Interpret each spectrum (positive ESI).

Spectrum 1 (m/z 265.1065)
strong (>30%): 163.075 [C10H11O2+] 177.091 [C11H13O2+ loss of C3H4O3] 205.086 [C12H13O3+ loss of C2H4O2]
medium (5-30%): 147.044 [C9H7O2+] 217.932
weak (<5%): 51.061
Annotation: The ion is C14H17O5+. RT = 7.3 min

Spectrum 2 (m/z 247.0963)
strong (>30%): 201.091 [C13H13O2+ loss of CH2O2] 229.085 [C14H13O3+ loss of H2O] 247.096 [C14H15O4+ (precursor)]
medium (5-30%): 114.092 175.038 [C10H7O3+ loss of C4H8O] 181.124 205.085 [C12H13O3+ loss of C2H2O] 211.076 [C14H11O2+ loss of 2 H2O]
weak (<5%): 63.000 94.083 99.863 136.976 173.095 [C12H13O+ loss of C2H2O3] 185.097
Annotation: The ion is C14H15O4+. RT = 9.0 min

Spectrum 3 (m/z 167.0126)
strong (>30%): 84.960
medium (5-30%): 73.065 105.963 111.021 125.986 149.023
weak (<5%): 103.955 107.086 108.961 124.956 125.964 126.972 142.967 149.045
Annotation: No confident match or formula. RT = 2.7 min

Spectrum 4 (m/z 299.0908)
strong (>30%): 299.090 [C17H15O5+ (precursor)]
medium (5-30%): 284.068 [C16H12O5+•]
weak (<5%): 62.987 109.875 124.931 126.003 158.856 222.910
Annotation: C17H15O5+; most likely C17H14O5 as [M+H]+. No structure assigned. RT = 8.8 min.
Ranked candidates for C17H14O5 [M+H]+: 0.19 Afrormosin, COc1ccc(-c2coc3cc(O)c(OC)cc3c2=O)cc1; 0.05 Alfalone, COc1ccc(-c2coc3cc(OC)c(O)cc3c2=O)cc1; 0.05 COc1ccc(-c2coc3cc(OC)cc(O)c3c2=O)cc1; 0.04 Apigenin dimethyl ether, COc1ccc(-c2cc(=O)c3c(O)cc(OC)cc3o2)cc1; 0.03 7-hydroxy-5-methoxy-2-(4-methoxyphenyl)-4H-chromen-4-one, COc1ccc(-c2cc(=O)c3c(OC)cc(O)cc3o2)cc1; 0.64 something else

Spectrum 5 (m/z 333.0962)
strong (>30%): 227.071 [C14H11O3+] 255.065 [C15H11O4+ loss of C2H6O3] 283.060 [C16H11O5+ loss of CH6O2] 287.091 [C16H15O5+ loss of CH2O2]
medium (5-30%): 149.060 [C9H9O2+] 199.076 [C13H11O2+] 259.097 [C15H15O4+ loss of C2H2O3] 284.064 288.095 301.071 [C16H13O6+ loss of CH4O]
weak (<5%): 51.039 134.913 139.087 233.272
Annotation: C17H17O7+; most likely C17H16O7 as [M+H]+. No structure assigned. RT = 9.5 min

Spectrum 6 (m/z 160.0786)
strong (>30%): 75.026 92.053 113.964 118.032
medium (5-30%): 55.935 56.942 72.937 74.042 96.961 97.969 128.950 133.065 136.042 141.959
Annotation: No confident match or formula. RT = 7.8 min

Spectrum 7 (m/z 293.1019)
strong (>30%): 157.049 [C7H9O4+] 221.045 [C11H9O5+ loss of C4H8O]
medium (5-30%): 100.128 101.059 [C5H9O2+] 115.039 [C5H7O3+] 120.056 129.018 [C5H5O4+] 151.039 [C8H7O3+] 211.053 293.104 [C15H17O6+ (precursor)]
Annotation: Tentative composition C15H17O6+. This ion alone may not settle the call. RT = 9.5 min

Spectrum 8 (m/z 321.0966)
strong (>30%): 153.054 [C8H9O3+] 186.221
medium (5-30%): 151.039 [C8H7O3+] 187.225 257.082 [C15H13O4+ loss of CH2O2 + H2O]
weak (<5%): 63.988 80.089 80.095 113.038 [C9H5+] 160.019 235.108
Annotation: C16H17O7+; most likely C16H16O7 as [M+H]+. No structure assigned. RT = 9.6 min.
Ranked candidates for C16H16O7 [M+H]+: 0.49 4'-Methyl-epigallocatechin, COc1c(O)cc(C2Oc3cc(O)cc(O)c3CC2O)cc1O; 0.09 COc1cc(C2Oc3cc(O)cc(O)c3CC2O)cc(O)c1O; 0.42 something else

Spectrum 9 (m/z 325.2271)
strong (>30%): 86.096 [C5H12N+] 91.054 [C7H7+ benzyl/tropylium] 233.165 [C14H21N2O+ loss of C7H8]
medium (5-30%): 84.081 [C5H10N+] 325.228 [C21H29N2O+ (precursor)]
weak (<5%): 58.065 [C3H8N+] 87.100 234.169
Annotation: Level 2: Denatonium | C21H29N2O | [M]+ | CC[N+](CC)(CC(=O)Nc1c(C)cccc1C)Cc1ccccc1. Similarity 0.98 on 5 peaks. RT = 9.1 min

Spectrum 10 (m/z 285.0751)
strong (>30%): 229.086 [C14H13O3+ loss of C2O2] 257.080 [C15H13O4+ loss of CO] 285.075 [C16H13O5+ (precursor)]
medium (5-30%): 147.044 [C9H7O2+] 211.075 [C14H11O2+ loss of C2H2O3] 227.070 [C14H11O3+ loss of C2H2O2] 239.070 [C15H11O3+ loss of CH2O2] 255.064 [C15H11O4+ loss of CH2O] 258.084 267.065 [C16H11O4+ loss of H2O]
weak (<5%): 161.023 [C9H5O3+] 214.062 226.061 230.090
Annotation: The ion is C16H13O5+. RT = 9.8 min

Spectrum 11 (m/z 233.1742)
strong (>30%): 57.070 [C4H9+] 171.138 [C10H19O2+ loss of C2H6O2] 173.081 217.107
medium (5-30%): 111.044 [C6H7O2+] 153.055 155.070
weak (<5%): 106.068 147.896 149.059
Annotation: C12H25O4+; most likely C12H24O4 as [M+H]+. No structure assigned. Class: Fatty Acyls. RT = 10.3 min.
Ranked candidates for C12H24O4 [M+H]+: 0.13 2-(2-hydroxyethoxy)ethyl octanoate, CCCCCCCC(=O)OCCOCCO; 0.04 2-(2-hydroxyethoxy)ethyl 2-ethylhexanoate, CCCCC(CC)C(=O)OCCOCCO; 0.83 something else

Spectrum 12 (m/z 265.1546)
strong (>30%): 177.091 [C11H13O2+ loss of C3H8N2O] 265.154 [C14H21N2O3+ (precursor)]
medium (5-30%): 219.149 [C13H19N2O+ loss of CH2O2]
weak (<5%): 159.080 [C11H11O+]
Annotation: The ion is C14H21N2O3+. RT = 2.5 min

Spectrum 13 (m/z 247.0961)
strong (>30%): 191.033 [C10H7O4+ loss of C4H8] 229.086 [C14H13O3+ loss of H2O] 247.096 [C14H15O4+ (precursor)]
medium (5-30%): 187.075 [C12H11O2+ loss of C2H4O2] 201.090 [C13H13O2+ loss of CH2O2] 205.086 [C12H13O3+ loss of C2H2O] 211.075 [C14H11O2+ loss of 2 H2O] 230.089
weak (<5%): 167.086 [C13H11+ loss of CH4O4] 185.096 [C13H13O+ loss of CH2O3] 203.107 205.016
Annotation: C14H15O4+; most likely C14H14O4 as [M+H]+. No structure assigned. RT = 10.3 min

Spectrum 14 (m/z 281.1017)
strong (>30%): 149.023 [C8H5O3+] 150.027 191.034 [C10H7O4+ loss of C4H10O2] 205.049 [C11H9O4+ loss of C3H8O2] 245.081 [C14H13O4+ loss of 2 H2O]
medium (5-30%): 57.070 [C4H9+] 151.028 206.053 217.085 [C13H13O3+ loss of CH2O2 + H2O] 263.091 [C14H15O5+ loss of H2O] 281.102 [C14H17O6+ (precursor)]
weak (<5%): 58.073
Annotation: C14H17O6+; most likely C14H16O6 as [M+H]+. No structure assigned. Class: Coumarins and derivatives. RT = 7.6 min.
Ranked candidates for C14H16O6 [M+H]+: 0.09 7-hydroxy-6-(1,2,3-trihydroxy-3-methylbutyl)chromen-2-one, CC(C)(O)C(O)C(O)c1cc2ccc(=O)oc2cc1O; 0.09 7-hydroxy-3-(1,2,3-trihydroxy-3-methylbutyl)chromen-2-one, CC(C)(O)C(O)C(O)c1cc2ccc(O)cc2oc1=O; 0.82 something else

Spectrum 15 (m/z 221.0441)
strong (>30%): 175.039 [C10H7O3+ loss of CH2O2] 203.034 [C11H7O4+ loss of H2O]
medium (5-30%): 204.038 221.044 [C11H9O5+ (precursor)]
Annotation: C11H9O5+; most likely C11H8O5 as [M+H]+. No structure assigned. RT = 8.7 min.
Ranked candidates for C11H8O5 [M+H]+: 0.16 Purpurogallin, O=c1cccc2cc(O)c(O)c(O)c2c1O; 0.84 something else

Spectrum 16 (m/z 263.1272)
strong (>30%): 203.106 [C13H15O2+ loss of C2H4O2] 229.086 [C14H13O3+ loss of CH6O] 263.128 [C15H19O4+ (precursor)]
medium (5-30%): 245.080 245.118 [C15H17O3+ loss of H2O] 247.096 [C14H15O4+ loss of CH4]
weak (<5%): 79.980 101.060 160.835 175.075 184.940 191.034 204.110
Annotation: The ion is C15H19O4+. RT = 9.9 min

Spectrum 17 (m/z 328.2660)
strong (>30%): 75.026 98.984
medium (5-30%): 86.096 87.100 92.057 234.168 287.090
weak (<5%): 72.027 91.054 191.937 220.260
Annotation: No annotation. RT = 9.0 min

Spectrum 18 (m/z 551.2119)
strong (>30%): 233.117 [C14H17O3+]
medium (5-30%): 145.065 [C10H9O+] 173.060 [C11H9O2+] 173.096 [C12H13O+] 183.065 [C9H11O4+] 201.091 [C13H13O2+] 218.094 219.101 [C13H15O3+] 231.102 [C14H15O3+] 401.158 [C22H25O7+]
weak (<5%): 181.086 205.087 217.086 234.119
Annotation: The ion is C27H35O12+. RT = 8.8 min

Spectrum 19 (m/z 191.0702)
strong (>30%): 59.049 [C3H7O+] 105.963 145.065 [C10H9O+ loss of CH2O2] 149.023 [C8H5O3+ loss of C3H6] 163.075 [C10H11O2+ loss of CO] 191.070 [C11H11O3+ (precursor)]
medium (5-30%): 57.070 108.904 117.070 [C9H9+ loss of C2H2O3] 119.049 [C8H7O+ loss of C3H4O2] 121.065 [C8H9O+ loss of C3H2O2] 149.931 149.952 173.060 [C11H9O2+ loss of H2O]
Annotation: The ion is C11H11O3+. RT = 9.4 min

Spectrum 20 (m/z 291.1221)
strong (>30%): 291.122 [C16H19O5+ (precursor)]
medium (5-30%): 191.033 [C10H7O4+] 203.069 [C12H11O3+ loss of C4H8O2] 217.086 [C13H13O3+ loss of C3H6O2] 219.065 [C12H11O4+ loss of C4H8O] 231.065 [C13H11O4+ loss of C3H8O] 233.043 [C12H9O5+ loss of C4H10] 233.080 [C13H13O4+ loss of C3H6O] 245.080 [C14H13O4+ loss of C2H6O] 249.075 [C13H13O5+ loss of C3H6] 273.111 [C16H17O4+ loss of H2O]
weak (<5%): 123.044 [C7H7O2+] 213.091 [C14H13O2+ loss of C2H6O3] 241.085 [C15H13O3+ loss of CH6O2]
Annotation: C16H19O5+; most likely C16H18O5 as [M+H]+. No structure assigned. RT = 9.9 min

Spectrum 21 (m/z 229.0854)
strong (>30%): 229.085 [C14H13O3+ (precursor)]
medium (5-30%): 159.044 [C10H7O2+ loss of C4H6O] 161.096 175.039 [C10H7O3+ loss of C4H6] 187.039 [C11H7O3+ loss of C3H6] 201.054 [C12H9O3+ loss of C2H4] 201.090 [C13H13O2+ loss of CO]
weak (<5%): 145.101 [C11H13+ loss of C3O3] 173.059 [C11H9O2+ loss of C3H4O] 173.096 [C12H13O+ loss of C2O2] 187.074 188.041 211.074 [C14H11O2+ loss of H2O] 214.062 [C13H10O3+•]
Annotation: The ion is C14H13O3+. RT = 9.8 min

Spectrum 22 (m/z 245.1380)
strong (>30%): 97.101 [C7H13+] 125.096 [C8H13O+] 171.102 [C9H15O3+ loss of C3H6O2] 227.127 [C12H19O4+ loss of H2O] 245.138 [C12H21O5+ (precursor)]
medium (5-30%): 55.054 [C4H7+] 67.054 [C5H7+] 79.054 [C6H7+] 81.070 [C6H9+] 83.085 [C6H11+] 107.085 [C8H11+] 135.081 [C9H11O+] 153.091 [C9H13O2+ loss of C3H8O3] 189.112 [C9H17O4+ loss of C3H4O]
Annotation: The ion is C12H21O5+. RT = 9.1 min

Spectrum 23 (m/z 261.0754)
strong (>30%): 203.034 [C11H7O4+ loss of C3H6O] 243.065 [C14H11O4+ loss of H2O] 261.076 [C14H13O5+ (precursor)]
medium (5-30%): 189.018 191.034 [C10H7O4+ loss of C4H6O] 207.029 [C10H7O5+ loss of C4H6] 215.070 [C13H11O3+ loss of CH2O2] 233.081 [C13H13O4+ loss of CO] 245.082
Annotation: The ion is C14H13O5+. RT = 10.0 min

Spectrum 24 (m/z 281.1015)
strong (>30%): 149.023 [C8H5O3+] 150.026 191.033 [C10H7O4+ loss of C4H10O2] 205.049 [C11H9O4+ loss of C3H8O2] 245.080 [C14H13O4+ loss of 2 H2O]
medium (5-30%): 57.070 [C4H9+] 151.029 192.038 206.053 217.086 [C13H13O3+ loss of CH2O2 + H2O] 263.092 [C14H15O5+ loss of H2O] 281.101 [C14H17O6+ (precursor)]
weak (<5%): 58.073 246.084
Annotation: C14H17O6+; most likely C14H16O6 as [M+H]+. No structure assigned. Class: Coumarins and derivatives. RT = 6.8 min.
Ranked candidates for C14H16O6 [M+H]+: 0.12 7-hydroxy-6-(1,2,3-trihydroxy-3-methylbutyl)chromen-2-one, CC(C)(O)C(O)C(O)c1cc2ccc(=O)oc2cc1O; 0.11 7-hydroxy-3-(1,2,3-trihydroxy-3-methylbutyl)chromen-2-one, CC(C)(O)C(O)C(O)c1cc2ccc(O)cc2oc1=O; 0.77 something else

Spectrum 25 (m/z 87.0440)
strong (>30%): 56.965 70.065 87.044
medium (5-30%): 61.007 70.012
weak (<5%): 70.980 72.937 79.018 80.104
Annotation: No annotation. RT = 4.2 min

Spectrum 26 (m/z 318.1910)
strong (>30%): 113.060 [C6H9O2+]
medium (5-30%): 55.018 [C3H3O+] 157.049 [C7H9O4+]
weak (<5%): 114.063 115.039 139.002 256.209
Annotation: C15H28NO6+; most likely C15H24O6 as [M+NH4]+. No structure assigned. RT = 10.5 min.
Ranked candidates for C15H24O6 [M+NH4]+: 0.40 2-[2-(2-prop-2-enoyloxypropoxy)propoxy]propyl prop-2-enoate, C=CC(=O)OCC(C)OCC(C)OCC(C)OC(=O)C=C; 0.13 C=CC(=O)OCC(C)OCC(C)OC(C)COC(=O)C=C; 0.08 C=CC(=O)OC(C)COCC(C)OCC(C)OC(=O)C=C; 0.03 C=CC(=O)OCC(C)OC(C)COCC(C)OC(=O)C=C; 0.03 3-[3-(3-prop-2-enoyloxypropoxy)propoxy]propyl prop-2-enoate, C=CC(=O)OCCCOCCCOCCCOC(=O)C=C; 0.33 something else

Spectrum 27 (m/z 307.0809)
strong (>30%): 123.044 [C7H7O2+] 201.054 [C12H9O3+]
medium (5-30%): 81.049 91.097 146.987 178.803 202.895 215.070 [C13H11O3+ loss of C2H4O4] 229.050 [C13H9O4+ loss of C2H6O3] 243.064 [C14H11O4+ loss of CH2O2 + H2O]
Annotation: The ion is C15H15O7+. RT = 8.7 min

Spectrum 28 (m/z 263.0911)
strong (>30%): 191.033 [C10H7O4+ loss of C4H8O] 245.080 [C14H13O4+ loss of H2O] 263.091 [C14H15O5+ (precursor)]
medium (5-30%): 192.037 217.085 [C13H13O3+ loss of CH2O2]
weak (<5%): 203.070 227.069 246.083
Annotation: C14H15O5+; most likely C14H14O5 as [M+H]+. No structure assigned. RT = 9.3 min.
Ranked candidates for C14H14O5 [M+H]+: 0.26 Khellactone, CC1(C)Oc2ccc3ccc(=O)oc3c2C(O)C1O; 0.11 Rutaretin, CC(C)(O)C1Cc2cc3ccc(=O)oc3c(O)c2O1; 0.09 CC1(C)Oc2ccc3c(=O)ccoc3c2C(O)C1O; 0.05 Smyrindiol, CC(C)(O)C1Oc2cc3oc(=O)ccc3cc2C1O; 0.03 CC1(C)Oc2cc3oc(=O)ccc3cc2C(O)C1O; 0.46 something else

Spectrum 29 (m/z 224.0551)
strong (>30%): 149.023 [C8H5O3+ loss of C2H5NO2]
medium (5-30%): 73.065 97.968 113.964 137.964 141.958 150.026 177.054 224.055 [C10H10NO5+ (precursor)]
weak (<5%): 69.033 [C4H5O+] 126.018 138.972 178.058 182.962
Annotation: The ion is C10H10NO5+. RT = 7.3 min

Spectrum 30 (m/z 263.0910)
strong (>30%): 191.034 [C10H7O4+ loss of C4H8O] 263.091 [C14H15O5+ (precursor)]
medium (5-30%): 203.070 [C12H11O3+ loss of C2H4O2] 217.086 [C13H13O3+ loss of CH2O2] 245.081 [C14H13O4+ loss of H2O]
weak (<5%): 192.037 204.074 205.049 [C11H9O4+ loss of C3H6O] 229.049
Annotation: C14H15O5+; most likely C14H14O5 as [M+H]+. No structure assigned. RT = 8.4 min.
Ranked candidates for C14H14O5 [M+H]+: 0.26 Khellactone, CC1(C)Oc2ccc3ccc(=O)oc3c2C(O)C1O; 0.11 Rutaretin, CC(C)(O)C1Cc2cc3ccc(=O)oc3c(O)c2O1; 0.09 CC1(C)Oc2ccc3c(=O)ccoc3c2C(O)C1O; 0.05 Smyrindiol, CC(C)(O)C1Oc2cc3oc(=O)ccc3cc2C1O; 0.03 CC1(C)Oc2cc3oc(=O)ccc3cc2C(O)C1O; 0.46 something else

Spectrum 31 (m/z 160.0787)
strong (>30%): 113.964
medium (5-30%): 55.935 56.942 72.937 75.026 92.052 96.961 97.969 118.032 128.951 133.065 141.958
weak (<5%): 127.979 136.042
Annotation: Not annotated. RT = 4.7 min

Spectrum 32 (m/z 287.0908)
strong (>30%): 69.070 [C5H9+] 137.060 [C8H9O2+] 161.060 [C10H9O2+] 259.059 [C14H11O5+ loss of C2H4]
medium (5-30%): 111.117 119.085 [C9H11+] 135.080 [C9H11O+] 162.155 163.038 [C9H7O3+] 227.070 [C14H11O3+ loss of C2H4O2] 239.239 241.085 [C15H13O3+ loss of CH2O2] 259.925 287.090 [C16H15O5+ (precursor)]
Annotation: Tentative composition C16H15O5+. RT = 9.1 min.
Ranked candidates: 0.08 Vestitone, COc1ccc(C2COc3cc(O)ccc3C2=O)c(O)c1 as [M+H]+; 0.05 Symplocosidin, COc1cc(C2Oc3cc(O)cc(O)c3CC2O)ccc1O as [M+H-H2O]+; 0.87 something else

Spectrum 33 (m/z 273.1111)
strong (>30%): 137.060 [C8H9O2+]
medium (5-30%): 107.049 [C7H7O+] 114.956 123.044 [C7H7O2+] 194.941 248.084
Annotation: The ion is C16H17O4+. RT = 8.9 min

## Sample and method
Organisms in the study include: Aspergillaceae sp., Meruliaceae sp.
Acquired on: Q Exactive Plus
Method: reverse phase LC-MS/MS, Q Exactive Plus
Material: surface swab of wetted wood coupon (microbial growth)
Extract: ethanol swab extract
Study: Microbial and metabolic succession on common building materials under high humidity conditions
